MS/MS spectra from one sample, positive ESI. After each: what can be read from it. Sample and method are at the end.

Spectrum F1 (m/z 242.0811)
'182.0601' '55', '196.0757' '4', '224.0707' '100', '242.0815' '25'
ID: Ion C14H12NO3+, likely [M+H]+ of C14H11NO3; structure open. Eluted at 12.0 min.
Peak formulas, by exact mass: 182.0601 = C12H8NO+; 224.0707 = C14H10NO2+; 242.0815 = C14H12NO3+ precursor

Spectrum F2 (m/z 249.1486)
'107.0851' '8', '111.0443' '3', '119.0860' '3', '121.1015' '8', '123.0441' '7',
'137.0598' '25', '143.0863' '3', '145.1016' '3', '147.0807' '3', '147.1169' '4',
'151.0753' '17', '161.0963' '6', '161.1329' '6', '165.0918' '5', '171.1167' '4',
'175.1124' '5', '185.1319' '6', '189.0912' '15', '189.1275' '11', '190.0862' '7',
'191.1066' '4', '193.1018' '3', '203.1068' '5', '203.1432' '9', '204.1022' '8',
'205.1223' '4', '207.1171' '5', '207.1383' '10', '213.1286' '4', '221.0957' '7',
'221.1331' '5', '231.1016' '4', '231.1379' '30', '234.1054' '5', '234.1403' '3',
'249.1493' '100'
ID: Ion formula C15H21O3+; adduct and structure open. Eluted at 12.1 min.
Peak formulas, by exact mass: 107.0851 = C8H11+; 111.0443 = C6H7O2+; 119.0860 = C9H11+; 121.1015 = C9H13+; 123.0441 = C7H7O2+; 137.0598 = C8H9O2+; 143.0863 = C11H11+; 145.1016 = C11H13+; 147.0807 = C10H11O+; 147.1169 = C11H15+; 151.0753 = C9H11O2+; 161.0963 = C11H13O+; 161.1329 = C12H17+; 165.0918 = C10H13O2+; 171.1167 = C13H15+; 175.1124 = C12H15O+; 185.1319 = C14H17+; 189.0912 = C12H13O2+; 189.1275 = C13H17O+; 191.1066 = C12H15O2+; 203.1068 = C13H15O2+; 203.1432 = C14H19O+; 205.1223 = C13H17O2+; 207.1383 = C13H19O2+; 231.1379 = C15H19O2+; 249.1493 = C15H21O3+ precursor

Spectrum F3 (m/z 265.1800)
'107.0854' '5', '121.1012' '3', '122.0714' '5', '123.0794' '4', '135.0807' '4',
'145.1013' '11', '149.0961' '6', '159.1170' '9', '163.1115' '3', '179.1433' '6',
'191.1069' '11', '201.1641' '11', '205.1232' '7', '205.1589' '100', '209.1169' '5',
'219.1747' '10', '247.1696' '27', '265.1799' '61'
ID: Ion formula C16H25O3+; adduct and structure open. Eluted at 12.1 min.
Peak formulas, by exact mass: 107.0854 = C8H11+; 123.0794 = C8H11O+; 145.1013 = C11H13+; 149.0961 = C10H13O+; 159.1170 = C12H15+; 179.1433 = C12H19O+; 191.1069 = C12H15O2+; 201.1641 = C15H21+; 205.1589 = C14H21O+; 209.1169 = C12H17O3+; 219.1747 = C15H23O+; 247.1696 = C16H23O2+; 265.1799 = C16H25O3+ precursor

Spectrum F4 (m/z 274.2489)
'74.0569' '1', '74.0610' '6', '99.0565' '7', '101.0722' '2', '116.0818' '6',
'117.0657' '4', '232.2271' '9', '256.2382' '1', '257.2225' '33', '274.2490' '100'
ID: Ion C14H32N3O2+, likely [M+H]+ of C14H31N3O2; structure open. Eluted at 12.2 min.
Peak formulas, by exact mass: 116.0818 = C4H10N3O+; 117.0657 = C4H9N2O2+; 232.2271 = C13H30NO2+; 257.2225 = C14H29N2O2+; 274.2490 = C14H32N3O2+ precursor
Chance of each structure for C14H31N3O2 [M+H]+: 2-(3-decoxy-2-hydroxypropyl)guanidine, CCCCCCCCCCOCC(O)CN=C(N)N 0.48; other 0.52

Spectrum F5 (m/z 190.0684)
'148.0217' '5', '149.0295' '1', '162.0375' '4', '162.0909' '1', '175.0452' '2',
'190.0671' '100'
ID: Ion formula C11H12NS+; adduct and structure open. Class: Benzothiazoles. Eluted at 12.3 min.
Peak formulas, by exact mass: 148.0217 = C8H6NS+; 149.0295 = C8H7NS+•; 162.0375 = C9H8NS+; 175.0452 = C10H9NS+•; 190.0671 = C11H12NS+ precursor

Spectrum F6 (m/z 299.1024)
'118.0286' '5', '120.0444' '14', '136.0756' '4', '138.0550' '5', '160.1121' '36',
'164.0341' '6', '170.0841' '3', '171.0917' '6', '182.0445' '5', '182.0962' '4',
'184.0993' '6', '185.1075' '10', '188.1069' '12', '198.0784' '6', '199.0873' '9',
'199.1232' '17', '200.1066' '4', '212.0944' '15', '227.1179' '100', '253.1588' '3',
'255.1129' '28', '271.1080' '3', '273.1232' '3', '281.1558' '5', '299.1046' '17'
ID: Tentative composition C16H15N2O4+. Eluted at 12.3 min.
Peak formulas, by exact mass: 118.0286 = C7H4NO+; 120.0444 = C7H6NO+; 136.0756 = C8H10NO+; 138.0550 = C7H8NO2+; 164.0341 = C8H6NO3+; 171.0917 = C11H11N2+; 182.0445 = C8H8NO4+; 182.0962 = C13H12N+; 185.1075 = C12H13N2+; 199.0873 = C12H11N2O+; 199.1232 = C13H15N2+; 212.0944 = C13H12N2O+•; 227.1179 = C14H15N2O+; 255.1129 = C15H15N2O2+; 299.1046 = C16H15N2O4+ precursor

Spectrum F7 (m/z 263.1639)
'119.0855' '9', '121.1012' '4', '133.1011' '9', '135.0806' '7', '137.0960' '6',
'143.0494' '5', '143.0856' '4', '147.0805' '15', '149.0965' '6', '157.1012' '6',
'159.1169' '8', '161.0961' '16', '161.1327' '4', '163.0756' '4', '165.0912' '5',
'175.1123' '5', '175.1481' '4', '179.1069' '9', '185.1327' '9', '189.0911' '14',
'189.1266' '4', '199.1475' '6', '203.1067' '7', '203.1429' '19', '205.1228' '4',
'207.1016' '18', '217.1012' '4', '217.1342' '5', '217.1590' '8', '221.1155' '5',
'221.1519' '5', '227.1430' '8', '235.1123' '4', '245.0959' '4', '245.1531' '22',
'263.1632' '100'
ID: Ion C16H23O3+, likely [M+H]+ of C16H22O3; structure open. Eluted at 12.5 min.
Peak formulas, by exact mass: 119.0855 = C9H11+; 121.1012 = C9H13+; 133.1011 = C10H13+; 135.0806 = C9H11O+; 137.0960 = C9H13O+; 143.0494 = C10H7O+; 143.0856 = C11H11+; 147.0805 = C10H11O+; 149.0965 = C10H13O+; 157.1012 = C12H13+; 159.1169 = C12H15+; 161.0961 = C11H13O+; 161.1327 = C12H17+; 163.0756 = C10H11O2+; 165.0912 = C10H13O2+; 175.1123 = C12H15O+; 175.1481 = C13H19+; 179.1069 = C11H15O2+; 185.1327 = C14H17+; 189.0911 = C12H13O2+; 189.1266 = C13H17O+; 199.1475 = C15H19+; 203.1067 = C13H15O2+; 203.1429 = C14H19O+; 205.1228 = C13H17O2+; 207.1016 = C12H15O3+; 217.1590 = C15H21O+; 227.1430 = C16H19O+; 245.1531 = C16H21O2+; 263.1632 = C16H23O3+ precursor

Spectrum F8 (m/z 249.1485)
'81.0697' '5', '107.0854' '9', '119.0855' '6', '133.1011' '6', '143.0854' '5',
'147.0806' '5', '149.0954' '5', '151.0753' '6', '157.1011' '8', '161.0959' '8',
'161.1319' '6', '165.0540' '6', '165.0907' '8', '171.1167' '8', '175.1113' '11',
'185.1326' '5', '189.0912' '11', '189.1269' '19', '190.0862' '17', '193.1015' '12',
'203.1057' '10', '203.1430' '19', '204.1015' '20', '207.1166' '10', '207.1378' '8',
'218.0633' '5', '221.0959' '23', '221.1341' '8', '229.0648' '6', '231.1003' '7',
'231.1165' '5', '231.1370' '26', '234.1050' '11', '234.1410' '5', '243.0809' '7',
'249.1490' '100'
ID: Ion formula C15H21O3+; adduct and structure open. Eluted at 12.6 min.
Peak formulas, by exact mass: 81.0697 = C6H9+; 107.0854 = C8H11+; 119.0855 = C9H11+; 133.1011 = C10H13+; 143.0854 = C11H11+; 147.0806 = C10H11O+; 149.0954 = C10H13O+; 151.0753 = C9H11O2+; 157.1011 = C12H13+; 161.0959 = C11H13O+; 161.1319 = C12H17+; 165.0540 = C9H9O3+; 165.0907 = C10H13O2+; 171.1167 = C13H15+; 175.1113 = C12H15O+; 185.1326 = C14H17+; 189.0912 = C12H13O2+; 189.1269 = C13H17O+; 203.1057 = C13H15O2+; 203.1430 = C14H19O+; 207.1378 = C13H19O2+; 231.1370 = C15H19O2+; 249.1490 = C15H21O3+ precursor
Chance of each structure for C15H20O3 [M+H]+: Terrecyclic Acid, C=C1C(=O)CC2C3CCC(C(=O)O)C12CC3(C)C 0.07; parthenolide, C=C1C(=O)OC2C1CCC(C)=CCCC1(C)OC21 0.03; other 0.90

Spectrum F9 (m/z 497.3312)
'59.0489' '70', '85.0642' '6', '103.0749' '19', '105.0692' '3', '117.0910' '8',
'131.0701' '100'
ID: Ion formula C24H49O10+; adduct and structure open. Eluted at 13.1 min.
Peak formulas, by exact mass: 59.0489 = C3H7O+; 85.0642 = C5H9O+; 103.0749 = C5H11O2+; 117.0910 = C6H13O2+; 131.0701 = C6H11O3+

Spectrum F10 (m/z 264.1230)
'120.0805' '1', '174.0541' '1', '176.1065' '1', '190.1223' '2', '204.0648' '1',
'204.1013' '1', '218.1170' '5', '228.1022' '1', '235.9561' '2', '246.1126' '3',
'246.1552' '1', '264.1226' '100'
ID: Ion C14H18NO4+, likely [M+H]+ of C14H17NO4; structure open. Eluted at 13.2 min.
Peak formulas, by exact mass: 120.0805 = C8H10N+; 174.0541 = C10H8NO2+; 176.1065 = C11H14NO+; 190.1223 = C12H16NO+; 204.0648 = C11H10NO3+; 204.1013 = C12H14NO2+; 218.1170 = C13H16NO2+; 228.1022 = C14H14NO2+; 246.1126 = C14H16NO3+; 264.1226 = C14H18NO4+ precursor

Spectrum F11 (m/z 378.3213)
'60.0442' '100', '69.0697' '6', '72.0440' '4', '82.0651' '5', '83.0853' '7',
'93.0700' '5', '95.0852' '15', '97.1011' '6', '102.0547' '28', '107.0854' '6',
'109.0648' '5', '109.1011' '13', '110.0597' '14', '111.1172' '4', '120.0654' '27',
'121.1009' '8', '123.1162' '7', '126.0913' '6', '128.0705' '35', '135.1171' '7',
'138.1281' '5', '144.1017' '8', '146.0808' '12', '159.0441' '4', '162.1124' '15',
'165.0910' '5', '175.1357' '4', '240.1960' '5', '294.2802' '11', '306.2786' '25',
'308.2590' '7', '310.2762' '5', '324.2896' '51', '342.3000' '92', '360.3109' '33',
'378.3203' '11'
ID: Ion formula C20H44NO5+; adduct and structure open. Eluted at 13.3 min.
Peak formulas, by exact mass: 60.0442 = C2H6NO+; 69.0697 = C5H9+; 72.0440 = C3H6NO+; 82.0651 = C5H8N+; 83.0853 = C6H11+; 93.0700 = C7H9+; 95.0852 = C7H11+; 97.1011 = C7H13+; 102.0547 = C4H8NO2+; 107.0854 = C8H11+; 109.0648 = C7H9O+; 109.1011 = C8H13+; 110.0597 = C6H8NO+; 111.1172 = C8H15+; 120.0654 = C4H10NO3+; 121.1009 = C9H13+; 123.1162 = C9H15+; 126.0913 = C7H12NO+; 128.0705 = C6H10NO2+; 135.1171 = C10H15+; 138.1281 = C9H16N+; 144.1017 = C7H14NO2+; 146.0808 = C6H12NO3+; 162.1124 = C7H16NO3+; 165.0910 = C10H13O2+; 306.2786 = C20H36NO+; 308.2590 = C19H34NO2+; 324.2896 = C20H38NO2+; 342.3000 = C20H40NO3+; 360.3109 = C20H42NO4+; 378.3203 = C20H44NO5+ precursor

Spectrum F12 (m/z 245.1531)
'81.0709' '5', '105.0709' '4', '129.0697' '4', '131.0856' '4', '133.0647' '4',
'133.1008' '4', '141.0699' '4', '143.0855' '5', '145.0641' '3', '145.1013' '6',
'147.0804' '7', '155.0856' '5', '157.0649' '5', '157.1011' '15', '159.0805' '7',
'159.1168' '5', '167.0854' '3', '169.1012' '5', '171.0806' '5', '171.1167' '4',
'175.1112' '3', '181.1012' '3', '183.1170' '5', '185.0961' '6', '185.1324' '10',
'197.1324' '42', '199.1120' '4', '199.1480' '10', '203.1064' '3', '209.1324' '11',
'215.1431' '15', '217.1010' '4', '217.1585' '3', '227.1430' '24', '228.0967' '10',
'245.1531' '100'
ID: Ion formula C16H21O2+; adduct and structure open. Eluted at 13.3 min.
Peak formulas, by exact mass: 129.0697 = C10H9+; 131.0856 = C10H11+; 133.0647 = C9H9O+; 133.1008 = C10H13+; 141.0699 = C11H9+; 143.0855 = C11H11+; 145.0641 = C10H9O+; 145.1013 = C11H13+; 147.0804 = C10H11O+; 155.0856 = C12H11+; 157.0649 = C11H9O+; 157.1011 = C12H13+; 159.0805 = C11H11O+; 159.1168 = C12H15+; 167.0854 = C13H11+; 169.1012 = C13H13+; 171.0806 = C12H11O+; 171.1167 = C13H15+; 175.1112 = C12H15O+; 181.1012 = C14H13+; 183.1170 = C14H15+; 185.0961 = C13H13O+; 185.1324 = C14H17+; 197.1324 = C15H17+; 199.1120 = C14H15O+; 199.1480 = C15H19+; 203.1064 = C13H15O2+; 209.1324 = C16H17+; 215.1431 = C15H19O+; 217.1585 = C15H21O+; 227.1430 = C16H19O+; 245.1531 = C16H21O2+ precursor

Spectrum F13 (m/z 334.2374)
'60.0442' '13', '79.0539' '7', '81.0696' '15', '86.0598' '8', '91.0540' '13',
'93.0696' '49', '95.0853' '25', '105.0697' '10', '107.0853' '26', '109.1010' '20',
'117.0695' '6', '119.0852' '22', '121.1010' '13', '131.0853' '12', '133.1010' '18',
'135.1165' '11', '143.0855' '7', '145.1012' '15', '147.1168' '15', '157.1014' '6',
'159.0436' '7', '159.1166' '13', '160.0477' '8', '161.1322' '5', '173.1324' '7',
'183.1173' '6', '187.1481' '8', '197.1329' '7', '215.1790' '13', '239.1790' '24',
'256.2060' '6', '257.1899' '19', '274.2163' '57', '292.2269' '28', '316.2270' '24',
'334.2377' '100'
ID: Ion C20H32NO3+, likely [M+H]+ of C20H31NO3; structure open. Class: Steroids and steroid derivatives. Eluted at 13.3 min.
Peak formulas, by exact mass: 60.0442 = C2H6NO+; 79.0539 = C6H7+; 81.0696 = C6H9+; 86.0598 = C4H8NO+; 91.0540 = C7H7+; 93.0696 = C7H9+; 95.0853 = C7H11+; 105.0697 = C8H9+; 107.0853 = C8H11+; 109.1010 = C8H13+; 117.0695 = C9H9+; 119.0852 = C9H11+; 121.1010 = C9H13+; 131.0853 = C10H11+; 133.1010 = C10H13+; 135.1165 = C10H15+; 143.0855 = C11H11+; 145.1012 = C11H13+; 147.1168 = C11H15+; 157.1014 = C12H13+; 159.0436 = C10H7O2+; 159.1166 = C12H15+; 161.1322 = C12H17+; 173.1324 = C13H17+; 183.1173 = C14H15+; 187.1481 = C14H19+; 215.1790 = C16H23+; 239.1790 = C18H23+; 256.2060 = C18H26N+; 257.1899 = C18H25O+; 274.2163 = C18H28NO+; 292.2269 = C18H30NO2+; 316.2270 = C20H30NO2+; 334.2377 = C20H32NO3+ precursor

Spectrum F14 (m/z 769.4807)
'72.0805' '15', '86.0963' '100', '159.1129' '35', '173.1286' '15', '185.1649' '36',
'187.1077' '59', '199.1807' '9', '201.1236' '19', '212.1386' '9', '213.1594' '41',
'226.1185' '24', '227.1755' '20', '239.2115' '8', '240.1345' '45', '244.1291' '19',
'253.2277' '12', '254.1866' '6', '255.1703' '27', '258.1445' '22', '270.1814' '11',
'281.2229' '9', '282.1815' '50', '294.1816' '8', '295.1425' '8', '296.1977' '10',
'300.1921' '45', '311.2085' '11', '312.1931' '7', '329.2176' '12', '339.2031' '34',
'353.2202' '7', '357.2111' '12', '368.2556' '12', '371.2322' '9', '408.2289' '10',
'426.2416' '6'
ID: Ion C36H65N8O10+, likely [M+H]+ of C36H64N8O10; structure open. Class: Carboxylic acids and derivatives. Eluted at 13.3 min.
Peak formulas, by exact mass: 72.0805 = C4H10N+; 86.0963 = C5H12N+; 159.1129 = C7H15N2O2+; 173.1286 = C8H17N2O2+; 185.1649 = C10H21N2O+; 187.1077 = C8H15N2O3+; 199.1807 = C11H23N2O+; 201.1236 = C9H17N2O3+; 212.1386 = C10H18N3O2+; 213.1594 = C11H21N2O2+; 226.1185 = C10H16N3O3+; 227.1755 = C12H23N2O2+; 239.2115 = C14H27N2O+; 240.1345 = C11H18N3O3+; 244.1291 = C10H18N3O4+; 253.2277 = C15H29N2O+; 254.1866 = C13H24N3O2+; 255.1703 = C13H23N2O3+; 258.1445 = C11H20N3O4+; 270.1814 = C13H24N3O3+; 281.2229 = C16H29N2O2+; 282.1815 = C14H24N3O3+; 294.1816 = C15H24N3O3+; 312.1931 = C16H22N7+; 329.2176 = C15H29N4O4+; 353.2202 = C18H25N8+; 357.2111 = C15H33O9+; 368.2556 = C20H30N7+; 371.2322 = C22H31N2O3+; 408.2289 = C24H30N3O3+

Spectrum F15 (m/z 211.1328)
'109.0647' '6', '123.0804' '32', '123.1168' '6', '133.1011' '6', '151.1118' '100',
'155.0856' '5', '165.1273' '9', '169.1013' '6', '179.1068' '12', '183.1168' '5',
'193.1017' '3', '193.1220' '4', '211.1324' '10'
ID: Ion formula C12H19O3+; adduct and structure open. Eluted at 13.6 min.
Peak formulas, by exact mass: 109.0647 = C7H9O+; 123.0804 = C8H11O+; 123.1168 = C9H15+; 133.1011 = C10H13+; 151.1118 = C10H15O+; 165.1273 = C11H17O+; 179.1068 = C11H15O2+; 211.1324 = C12H19O3+ precursor

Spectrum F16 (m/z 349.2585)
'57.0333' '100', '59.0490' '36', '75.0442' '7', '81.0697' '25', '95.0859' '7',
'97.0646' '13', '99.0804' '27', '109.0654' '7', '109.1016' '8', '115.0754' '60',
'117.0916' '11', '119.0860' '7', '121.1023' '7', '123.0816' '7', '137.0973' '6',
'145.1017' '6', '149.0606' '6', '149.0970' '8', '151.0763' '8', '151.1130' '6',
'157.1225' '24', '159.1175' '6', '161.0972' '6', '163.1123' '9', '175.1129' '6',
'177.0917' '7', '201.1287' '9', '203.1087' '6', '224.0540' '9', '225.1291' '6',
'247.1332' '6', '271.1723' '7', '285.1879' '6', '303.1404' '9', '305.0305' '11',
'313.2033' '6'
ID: Ion formula C18H37O6+; adduct and structure open. Eluted at 13.6 min.
Peak formulas, by exact mass: 57.0333 = C3H5O+; 59.0490 = C3H7O+; 75.0442 = C3H7O2+; 81.0697 = C6H9+; 95.0859 = C7H11+; 97.0646 = C6H9O+; 99.0804 = C6H11O+; 109.0654 = C7H9O+; 109.1016 = C8H13+; 115.0754 = C6H11O2+; 117.0916 = C6H13O2+; 119.0860 = C9H11+; 145.1017 = C11H13+; 157.1225 = C9H17O2+; 159.1175 = C12H15+; 163.1123 = C11H15O+; 177.0917 = C11H13O2+

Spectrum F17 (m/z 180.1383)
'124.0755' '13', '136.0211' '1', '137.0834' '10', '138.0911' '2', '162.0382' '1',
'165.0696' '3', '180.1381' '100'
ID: Ion formula C11H18NO+; adduct and structure open. Eluted at 13.7 min.
Peak formulas, by exact mass: 124.0755 = C7H10NO+; 137.0834 = C8H11NO+•; 138.0911 = C8H12NO+; 180.1381 = C11H18NO+ precursor

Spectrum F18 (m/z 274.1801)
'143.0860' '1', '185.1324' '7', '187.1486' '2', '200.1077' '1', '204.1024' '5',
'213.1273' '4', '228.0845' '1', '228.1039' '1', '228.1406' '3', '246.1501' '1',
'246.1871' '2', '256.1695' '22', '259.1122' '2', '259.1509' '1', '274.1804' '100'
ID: Ion formula C17H24NO2+; adduct and structure open. Eluted at 13.7 min.
Peak formulas, by exact mass: 143.0860 = C11H11+; 185.1324 = C14H17+; 187.1486 = C14H19+; 200.1077 = C13H14NO+; 204.1024 = C12H14NO2+; 213.1273 = C15H17O+; 256.1695 = C17H22NO+; 274.1804 = C17H24NO2+ precursor
Chance of each structure for C17H23NO2 [M+H]+: C=C1CCCC2(C)C=C3C(=C(C)C(=O)N3CCO)CC12 0.25; other 0.75

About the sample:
Source given for the study: environmental samples
Acquired on: Q Exactive
Preparation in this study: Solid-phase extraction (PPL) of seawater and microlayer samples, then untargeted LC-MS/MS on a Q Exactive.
Material: total organic matter
Extract: solid-phase extraction (PPL)
Setting: seaspray mesocosm
Title: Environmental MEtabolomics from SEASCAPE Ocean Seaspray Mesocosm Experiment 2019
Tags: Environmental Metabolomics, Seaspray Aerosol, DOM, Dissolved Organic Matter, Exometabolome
